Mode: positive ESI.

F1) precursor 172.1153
1) 57.0705  100.0 "C4H9+"
2) 59.9908  33.1 "CH2NS+"
3) 116.0529  48.7 "C5H10NS+"
Which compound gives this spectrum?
Ion C9H18NS+, likely [M+H]+ of C9H17NS; structure open. (p = 0.96). RT = 19.4 min.
Possible structures for C9H17NS [M+H]+ (probability): 1-isothiocyanato-2,4,4-trimethylpentane, CC(CN=C=S)CC(C)(C)C (0.14); CC(C)CCCCCN=C=S (in silico) (0.07); 1-isothiocyanatooctane, CCCCCCCCN=C=S (0.05); other (0.74)

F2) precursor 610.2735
1) 81.0702  3.3 "C6H9+"
2) 95.0857  4.2 "C7H11+"
3) 107.0858  2.4
4) 109.1011  4.5 "C8H13+"
5) 119.0856  1.5
6) 121.1010  2.6 "C9H13+"
7) 123.1167  1.6 "C9H15+"
8) 135.1168  2.3 "C10H15+"
9) 149.1325  2.3
10) 161.1320  1.8 "C12H17+"
11) 173.1321  1.6 "C13H17+"
12) 355.0690  3.2 "C19H10F3N2O2+"
13) 534.2596  1.5
14) 537.2449  2.0
15) 550.2534  1.9 "C29H31F3N7O+"
16) 551.2587  21.3 "C29H33F2N6O3+"
17) 592.2641  1.8 "C31H33F3N7O2+"
18) 610.2721  100.0 "C31H35F3N7O3+ precursor"
Identity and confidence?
Formula only (level 4): C31H34F3N7O3, [M+H]+. RT = 19.4 min

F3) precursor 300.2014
1) 89.0600  61.1 "C4H9O2+ (*CCOCCO)"
2) 133.0857  45.9 "C6H13O3+ (*CCOCCOCCO)"
3) 177.1119  16.3
4) 283.1744  100.0 "C12H27O7+"
Annotation?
[M+NH4]+ of C12H26O7: Hexaethylene glycol, OCCOCCOCCOCCOCCOCCO. (p = 0.94). RT = 18.6 min.
Possible structures for C12H26O7 [M+NH4]+ (probability): Hexaethylene glycol, OCCOCCOCCOCCOCCOCCO (0.94); other (0.06)

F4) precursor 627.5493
1) 81.0703  23.0 "C6H9+"
2) 93.0700  7.2 "C7H9+"
3) 95.0858  23.1 "C7H11+"
4) 107.0856  13.7 "C8H11+"
5) 109.1013  21.0 "C8H13+"
6) 121.1012  15.1 "C9H13+"
7) 123.1168  13.5 "C9H15+"
8) 133.1013  7.5 "C10H13+"
9) 135.1166  14.6 "C10H15+"
10) 147.1163  9.9 "C11H15+"
11) 149.1322  13.3 "C11H17+"
12) 159.1170  8.2 "C12H15+"
13) 161.1317  9.7 "C12H17+"
14) 163.1477  11.2 "C12H19+"
15) 173.1322  7.3 "C13H17+"
16) 175.1477  9.3 "C13H19+"
17) 609.5381  14.6 "C45H69+"
18) 627.5486  100.0 "C45H71O+ precursor"
What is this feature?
The ion is best explained as C45H71O+. RT = 18.6 min

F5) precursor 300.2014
1) 89.0600  59.8 "C4H9O2+ (*CCOCCO)"
2) 133.0858  46.3 "C6H13O3+ (*CCOCCOCCO)"
3) 177.1119  16.4
4) 283.1744  100.0 "C12H27O7+"
What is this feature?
[M+NH4]+ of C12H26O7: Hexaethylene glycol, OCCOCCOCCOCCOCCOCCO. (p = 0.94). RT = 18.4 min.
Possible structures for C12H26O7 [M+NH4]+ (probability): Hexaethylene glycol, OCCOCCOCCOCCOCCOCCO (0.94); other (0.06)

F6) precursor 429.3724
1) 57.0706  10.0 "C4H9+"
2) 69.0703  4.9 "C5H9+"
3) 71.0861  7.8 "C5H11+"
4) 81.0701  3.8 "C6H9+"
5) 85.1015  5.0 "C6H13+"
6) 95.0856  6.7 "C7H11+"
7) 97.1015  3.1 "C7H13+"
8) 109.1016  3.3 "C8H13+"
9) 149.0959  4.2 "C10H13O+"
10) 163.1114  12.8 "C11H15O+"
11) 165.0908  66.0 "C10H13O2+"
12) 175.1113  4.5 "C12H15O+"
13) 177.0907  6.2 "C11H13O2+"
14) 191.1071  6.4 "C12H15O2+"
15) 205.1219  10.2 "C13H17O2+"
16) 219.1374  4.9 "C14H19O2+"
17) 285.1838  2.9
18) 429.3721  100.0 "C29H49O2+ precursor"
Identity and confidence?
The ion is C29H49O2+. (p = 0.99). RT = 18.4 min.
Possible structures (probability): Cc1c(C)c2c(c(C)c1O)C=CC(C)(CCCC(C)CCCC(C)CCCC(C)C)O2 as [M+H]+ (0.12); Tocopherylquinone, CC1=C(C)C(=O)C(CCC(C)(O)CCCC(C)CCCC(C)CCCC(C)C)=C(C)C1=O as [M+H-H2O]+ (0.09); Cc1c(C)c2c(c(C)c1O)CCC(C)(CCCC(C)CCCC(C)CCCC(C)(C)O)O2 as [M+H-H2O]+ (0.04); 13-hydroxy-alpha-tocopherol, Cc1c(C)c2c(c(C)c1O)CCC(C)(CCCC(C)CCCC(C)CCCC(C)CO)O2 as [M+H-H2O]+ (0.03); other (0.72)

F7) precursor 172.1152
1) 57.0705  100.0 "C4H9+"
2) 59.9908  32.9 "CH2NS+"
3) 116.0529  54.0 "C5H10NS+"
4) 172.1147  4.7 "C9H18NS+ precursor"
Best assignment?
Ion C9H18NS+, likely [M+H]+ of C9H17NS; structure open. (p = 0.96). RT = 18.9 min.
Possible structures for C9H17NS [M+H]+ (probability): 1-isothiocyanato-2,4,4-trimethylpentane, CC(CN=C=S)CC(C)(C)C (0.14); CC(C)CCCCCN=C=S (in silico) (0.07); 1-isothiocyanatooctane, CCCCCCCCN=C=S (0.05); other (0.74)

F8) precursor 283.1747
1) 89.0600  100.0 "C4H9O2+ (*CCOCCO)"
2) 133.0858  60.6 "C6H13O3+ (*CCOCCOCCO)"
3) 177.1118  18.7 "C8H17O4+ (*CCOCCOCCOCCO)"
4) 238.1275  7.0
5) 251.1175  6.7
6) 274.1196  5.8
7) 283.1749  33.3 "C12H27O7+ precursor"
Identity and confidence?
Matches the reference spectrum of Hexaethylene glycol. Formula C12H26O7, ion [M+H]+, structure OCCOCCOCCOCCOCCOCCO. A positional isomer or stereoisomer could give the same spectrum. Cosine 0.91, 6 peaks. RT = 18.8 min

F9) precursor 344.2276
1) 89.0600  56.6 "C4H9O2+ (*CCOCCO)"
2) 133.0858  44.4 "C6H13O3+ (*CCOCCOCCO)"
3) 177.1118  13.8 "C8H17O4+ (*CCOCCOCCOCCO)"
4) 327.2007  100.0 "C14H31O8+"
Best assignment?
[M+NH4]+ of C14H30O8: heptaethylene glycol, OCCOCCOCCOCCOCCOCCOCCO. Class: Organooxygen compounds. (p = 0.95). RT = 18.8 min.
Possible structures for C14H30O8 [M+NH4]+ (probability): heptaethylene glycol, OCCOCCOCCOCCOCCOCCOCCO (0.95); other (0.05)

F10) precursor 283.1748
1) 89.0600  100.0 "C4H9O2+ (*CCOCCO)"
2) 130.0862  4.7
3) 133.0858  61.1 "C6H13O3+ (*CCOCCOCCO)"
4) 177.1119  19.7 "C8H17O4+ (*CCOCCOCCOCCO)"
5) 283.1749  32.8 "C12H27O7+ precursor"
Identity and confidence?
[M+H]+ of Hexaethylene glycol (C12H26O7); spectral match. OCCOCCOCCOCCOCCOCCO A positional isomer or stereoisomer could give the same spectrum. Possibly an in-source product of F5. RT = 18.4 min

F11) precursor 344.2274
1) 89.0600  52.3 "C4H9O2+ (*CCOCCO)"
2) 133.0858  44.6 "C6H13O3+ (*CCOCCOCCO)"
3) 177.1119  12.7 "C8H17O4+ (*CCOCCOCCOCCO)"
4) 327.2006  100.0 "C14H31O8+"
Annotation?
[M+NH4]+ of C14H30O8: heptaethylene glycol, OCCOCCOCCOCCOCCOCCOCCO. Class: Organooxygen compounds. (p = 0.94). RT = 19.2 min.
Possible structures for C14H30O8 [M+NH4]+ (probability): heptaethylene glycol, OCCOCCOCCOCCOCCOCCOCCO (0.94); other (0.06)

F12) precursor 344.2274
1) 89.0600  49.5 "C4H9O2+ (*CCOCCO)"
2) 133.0858  40.5 "C6H13O3+ (*CCOCCOCCO)"
3) 177.1119  11.7 "C8H17O4+ (*CCOCCOCCOCCO)"
4) 327.2007  100.0 "C14H31O8+"
Best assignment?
[M+NH4]+ of C14H30O8: heptaethylene glycol, OCCOCCOCCOCCOCCOCCOCCO. Class: Organooxygen compounds. (p = 0.94). RT = 18.5 min.
Possible structures for C14H30O8 [M+NH4]+ (probability): heptaethylene glycol, OCCOCCOCCOCCOCCOCCOCCO (0.94); other (0.06)

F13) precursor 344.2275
1) 89.0600  53.9 "C4H9O2+ (*CCOCCO)"
2) 133.0858  40.8 "C6H13O3+ (*CCOCCOCCO)"
3) 177.1118  10.9 "C8H17O4+ (*CCOCCOCCOCCO)"
4) 327.2007  100.0 "C14H31O8+"
5) 344.2271  8.1 "C14H34NO8+ precursor"
Which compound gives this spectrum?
[M+NH4]+ of C14H30O8: heptaethylene glycol, OCCOCCOCCOCCOCCOCCOCCO. (p = 0.94). RT = 18.7 min.
Possible structures for C14H30O8 [M+NH4]+ (probability): heptaethylene glycol, OCCOCCOCCOCCOCCOCCOCCO (0.94); other (0.06)

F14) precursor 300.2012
1) 89.0600  57.5 "C4H9O2+ (*CCOCCO)"
2) 133.0858  42.4 "C6H13O3+ (*CCOCCOCCO)"
3) 177.1119  13.3
4) 282.2781  5.8
5) 283.1746  100.0 "C12H27O7+"
What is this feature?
[M+NH4]+ of C12H26O7: Hexaethylene glycol, OCCOCCOCCOCCOCCOCCO. Class: Organooxygen compounds. (p = 0.94). RT = 18.7 min.
Possible structures for C12H26O7 [M+NH4]+ (probability): Hexaethylene glycol, OCCOCCOCCOCCOCCOCCO (0.94); other (0.06)

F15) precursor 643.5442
1) 81.0703  31.8 "C6H9+"
2) 93.0701  12.2 "C7H9+"
3) 95.0858  35.1 "C7H11+"
4) 107.0857  21.3 "C8H11+"
5) 109.1013  26.6 "C8H13+"
6) 119.0853  14.2 "C9H11+"
7) 121.1012  25.8 "C9H13+"
8) 123.1168  19.5 "C9H15+"
9) 133.1013  12.9 "C10H13+"
10) 135.1166  21.3 "C10H15+"
11) 147.1164  17.8 "C11H15+"
12) 149.1325  18.4 "C11H17+"
13) 159.1163  13.3 "C12H15+"
14) 161.1323  14.9 "C12H17+"
15) 163.1475  13.6 "C12H19+"
16) 175.1482  11.6 "C13H19+"
17) 625.5349  35.5 "C45H69O+"
18) 643.5454  100.0 "C45H71O2+ precursor"
Which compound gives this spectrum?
The ion is best explained as C45H71O2+. RT = 18.8 min

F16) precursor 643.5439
1) 81.0703  42.4 "C6H9+"
2) 93.0700  19.8 "C7H9+"
3) 95.0858  42.1 "C7H11+"
4) 107.0857  28.7 "C8H11+"
5) 109.1012  37.4 "C8H13+"
6) 119.0857  19.0 "C9H11+"
7) 121.1011  30.3 "C9H13+"
8) 123.1169  22.8 "C9H15+"
9) 133.1010  19.1 "C10H13+"
10) 135.1168  29.4 "C10H15+"
11) 147.1164  19.6 "C11H15+"
12) 149.1320  24.4 "C11H17+"
13) 161.1322  20.3 "C12H17+"
14) 163.1481  15.2 "C12H19+"
15) 173.1319  14.9 "C13H17+"
16) 175.1480  16.0 "C13H19+"
17) 625.5339  28.1 "C45H69O+"
18) 643.5452  100.0 "C45H71O2+ precursor"
Best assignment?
Precursor ion composition C45H71O2+; no structure assigned. RT = 19.2 min

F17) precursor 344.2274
1) 89.0600  56.3 "C4H9O2+ (*CCOCCO)"
2) 133.0857  48.8 "C6H13O3+ (*CCOCCOCCO)"
3) 177.1118  13.1 "C8H17O4+ (*CCOCCOCCOCCO)"
4) 327.2007  100.0 "C14H31O8+"
What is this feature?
[M+NH4]+ of C14H30O8: heptaethylene glycol, OCCOCCOCCOCCOCCOCCOCCO. (p = 0.95). RT = 19.1 min.
Possible structures for C14H30O8 [M+NH4]+ (probability): heptaethylene glycol, OCCOCCOCCOCCOCCOCCOCCO (0.95); other (0.05)

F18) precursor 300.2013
1) 89.0600  56.0 "C4H9O2+ (*CCOCCO)"
2) 133.0858  41.3 "C6H13O3+ (*CCOCCOCCO)"
3) 177.1118  14.4
4) 283.1744  100.0 "C12H27O7+"
Annotation?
[M+NH4]+ of C12H26O7: Hexaethylene glycol, OCCOCCOCCOCCOCCOCCO. Class: Organooxygen compounds. (p = 0.94). RT = 19.2 min.
Possible structures for C12H26O7 [M+NH4]+ (probability): Hexaethylene glycol, OCCOCCOCCOCCOCCOCCO (0.94); other (0.06)

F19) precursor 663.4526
1) 439.2025  28.4 "C26H32O4P+"
2) 495.2648  100.0 "C30H40O4P+"
3) 551.3274  33.6 "C34H48O4P+"
4) 607.3898  50.1 "C38H56O4P+"
5) 663.4504  67.3 "C42H64O4P+ precursor"
What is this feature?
[M+H]+ of Tris(2,4-di-tert-butylphenyl)phosphate (C42H63O4P); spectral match. c1c(C(C)(C)C)ccc(OP(=O)(Oc2ccc(C(C)(C)C)cc2C(C)(C)C)Oc2ccc(C(C)(C)C)cc2C(C)(C)C)c1C(C)(C)C. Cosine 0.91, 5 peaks. RT = 18.7 min

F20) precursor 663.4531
1) 57.0705  4.6
2) 439.2020  28.7 "C26H32O4P+"
3) 495.2650  100.0 "C30H40O4P+"
4) 551.3276  32.3 "C34H48O4P+"
5) 607.3901  42.5 "C38H56O4P+"
6) 663.4499  56.2 "C42H64O4P+ precursor"
Annotation?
[M+H]+, C42H63O4P, CC(C)(C)c1ccc(OP(=O)(Oc2ccc(C(C)(C)C)cc2C(C)(C)C)Oc2ccc(C(C)(C)C)cc2C(C)(C)C)c(C(C)(C)C)c1, Tris(2,4-di-tert-butylphenyl)phosphate [level 2]. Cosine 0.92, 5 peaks. RT = 19.1 min

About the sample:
Species: Solanum
Acquired on: Q Exactive Plus
Study design: Herbarium leaf specimens from 15 Solanum species were profiled by untargeted LC-MS/MS. The design is a survey of species chemistry, with no treatment groups.
Preparation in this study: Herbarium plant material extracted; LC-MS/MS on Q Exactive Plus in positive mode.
Method: positive mode, Q Exactive Plus
Material: herbarium plant specimen
Project: RFA Herbarium Solanum samples 2018
